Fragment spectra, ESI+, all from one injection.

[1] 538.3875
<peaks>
    86.096 (27)
    104.108 (366) C5H14NO+
    105.111 (22)
    125.001 (89) C2H6O4P+
    166.066 (16)
    184.074 (735) C5H15NO4P+
    185.079 (48)
    520.377 (56) C27H55NO6P+ (loss of H2O)
    536.407 (195)
    538.387 (999) C27H57NO7P+ (precursor)
</peaks>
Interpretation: LPC 19:0, C27H56NO7P, [M+H]+; lysophosphatidylcholine by its class-specific fragments. Retention 9.2 min.

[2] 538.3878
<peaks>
    86.097 (126) C5H12N+
    104.107 (484) C5H14NO+
    125.000 (164) C2H6O4P+
    166.063 (36)
    184.045 (36)
    184.075 (999) C5H15NO4P+
    282.279 (55) C18H36NO+
    501.393 (34)
    536.405 (224)
    538.388 (970) C27H57NO7P+ (precursor)
</peaks>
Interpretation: [M+H]+ of LPC 19:0, C27H56NO7P (rule-based lipid annotation). The spectrum gives chain length, not branching or attachment site. Retention 9.2 min.

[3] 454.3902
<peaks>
    85.029 (624) C4H5O2+
    125.094 (42)
    144.104 (77)
    163.017 (46)
    184.073 (42)
    203.185 (40)
    272.137 (42)
    401.308 (48)
    402.340 (40) C26H44NO2+ (loss of CH8O2)
    454.392 (999) C27H52NO4+ (precursor)
</peaks>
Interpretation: Level 3: CAR 20:1 | C27H51NO4 | [M+H]+. Retention 9.3 min.

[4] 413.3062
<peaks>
    107.086 (48) C8H11+
    119.086 (60) C9H11+
    121.101 (55) C9H13+
    135.119 (40)
    161.097 (45) C11H13O+
    175.111 (43)
    277.218 (186) C18H29O2+ (loss of C9H12O)
    367.300 (63) C26H39O+ (loss of CH2O2)
    395.290 (59)
    413.306 (999) C27H41O3+ (precursor)
</peaks>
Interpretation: Ion formula C27H41O3+; adduct and structure open. Likely class: Steroids and steroid derivatives. Confidence 0.97. Retention 9.3 min.
Ranked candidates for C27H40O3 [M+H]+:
  Calcipotriol, C=C1C(=CC=C2CCCC3(C)C2CCC3C(C)C=CC(O)C2CC2)CC(O)CC1O, p=0.34
  CC(CCCC(C)C1CCC2C3=CCC4=CC(=O)CCC4(C)C3CCC21C)C(=O)O, p=0.09
  CC(CC#CC(C)(C)O)C1CCC2C3C(=O)C=C4CC(O)CCC4(C)C3CCC12C, p=0.08
  C=C1C(=CC=C2CCCC3(C)C2CCC3C(C)C=C=CC(C)(C)O)CC(O)CC1O, p=0.05
  other, p=0.44

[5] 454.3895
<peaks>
    85.029 (434) C4H5O2+
    109.103 (65)
    143.093 (38)
    144.102 (51) C7H14NO2+
    147.116 (40)
    181.156 (35)
    184.075 (75)
    191.179 (38)
    395.322 (44)
    454.391 (999) C27H52NO4+ (precursor)
</peaks>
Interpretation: Ion formula C27H52NO4+; adduct and structure open. Likely class: Fatty Acyls. Confidence 0.97. Retention 9.3 min.

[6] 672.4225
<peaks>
    86.097 (120) C5H12N+
    124.999 (70)
    146.984 (157) C4H4O4P+
    184.074 (591)
    467.369 (73) C28H52O3P+
    489.357 (514)
    490.353 (167) C27H49NNaO5+ (loss of C6H15O4P)
    613.342 (195)
    614.357 (70)
    672.421 (999) C33H64NNaO9P+ (precursor)
</peaks>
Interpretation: Ion formula C33H64NNaO9P+; adduct and structure open. Likely class: Glycerophospholipids. Confidence 0.99. Retention 9.3 min.

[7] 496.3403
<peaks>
    104.106 (194)
    119.087 (82) C9H11+
    125.001 (62)
    147.116 (65)
    184.075 (999) C5H15NO4P+
    185.077 (67)
    195.146 (60)
    419.281 (57)
    461.258 (60)
    496.341 (647) C24H51NO7P+ (precursor)
</peaks>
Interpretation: [M+H]+ of LPC 16:0, C24H50NO7P (rule-based lipid annotation). Retention 9.4 min.

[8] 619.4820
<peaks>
    124.999 (59) C4HN2O3+
    184.074 (999) C5H15NO4P+
    185.077 (41)
    227.924 (38)
    274.933 (23)
    331.957 (33)
    393.969 (33)
    475.987 (23)
    540.005 (73)
    619.482 (120) C33H68N2O6P+ (precursor)
</peaks>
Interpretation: Level 3: SM 28:1;O2 | C33H67N2O6P | [M+H]+. Retention 9.6 min.

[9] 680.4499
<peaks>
    86.097 (26)
    125.000 (88) C2H6O4P+
    184.074 (999) C5H15NO4P+
    185.078 (77)
    677.459 (102)
    678.463 (29)
    680.449 (515) C34H67NO10P+ (precursor)
</peaks>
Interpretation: Ion formula C34H67NO10P+; adduct and structure open. Likely class: Glycerophospholipids. Confidence 0.99. Retention 9.6 min.

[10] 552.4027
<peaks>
    86.098 (52) C5H12N+
    104.108 (400) C5H14NO+
    125.001 (143) C2H6O4P+
    166.062 (40)
    184.073 (999) C5H15NO4P+
    185.078 (54)
    509.281 (231)
    510.281 (86)
    534.391 (69) C28H57NO6P+ (loss of H2O)
    552.403 (921) C28H59NO7P+ (precursor)
</peaks>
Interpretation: [M+H]+ of LPC 20:0, C28H58NO7P (rule-based lipid annotation). Retention 9.6 min.

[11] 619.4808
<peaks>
    125.002 (50)
    184.075 (999) C5H15NO4P+
    185.076 (44)
    225.931 (43)
    227.928 (44)
    245.936 (36)
    331.951 (35)
    540.002 (88)
    558.017 (32)
    619.482 (161) C33H68N2O6P+ (precursor)
</peaks>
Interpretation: SM 28:1;O2, C33H67N2O6P, [M+H]+; sphingomyelin by its class-specific fragments. Retention 9.7 min.

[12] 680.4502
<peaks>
    86.096 (24)
    125.000 (56) C2H6O4P+
    184.074 (999) C5H15NO4P+
    185.079 (60)
    677.450 (62)
    678.462 (29)
    680.450 (305) C34H67NO10P+ (precursor)
</peaks>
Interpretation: Ion formula C34H67NO10P+; adduct and structure open. Likely class: Glycerophospholipids. Confidence 0.99. Retention 9.7 min.

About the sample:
Organism: Homo sapiens
Mass spectrometer: maXis 4G
Preparation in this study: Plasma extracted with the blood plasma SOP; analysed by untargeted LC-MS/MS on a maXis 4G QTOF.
Material: blood plasma
Clinical group: healthy
Data set: Nobel twin study blood plasma
Accession: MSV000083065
